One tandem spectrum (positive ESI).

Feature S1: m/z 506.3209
365.3030;100 C23H41O3+
104.1069;81
506.3185;24 C25H49NO7P+ (precursor)
95.0856;18 C7H11+
273.2565;13 C20H33+
69.0702;12 C5H9+
81.0700;11 C6H9+
129.0541;10 C6H9O3+
109.1010;10 C8H13+
161.1324;10 C12H17+
132.1015;9 C6H14NO2+
300.1849;9
67.0547;9 C5H7+
93.0699;8 C7H9+
350.1664;8
349.1622;7
74.0966;7 C4H12N+
175.1469;7 C13H19+
368.3844;7
97.1010;6 C7H13+
255.7663;6
108.9083;6
119.0856;6 C9H11+
408.2636;6
125.1321;5 C9H17+
165.1618;5
110.9698;5
337.2071;5
Interpretation: [M+H]+ of LPE 20:2, C25H48NO7P (rule-based lipid annotation). RT = 20.3 min

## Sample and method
Organism: Polaribacter porphyrae
Instrument: Q Exactive Plus
Preparation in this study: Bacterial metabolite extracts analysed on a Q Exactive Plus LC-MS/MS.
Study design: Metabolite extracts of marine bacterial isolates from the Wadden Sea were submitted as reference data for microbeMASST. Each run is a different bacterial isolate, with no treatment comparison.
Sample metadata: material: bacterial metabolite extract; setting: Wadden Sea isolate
Study: microbeMASST submission MPI Bremen
MassIVE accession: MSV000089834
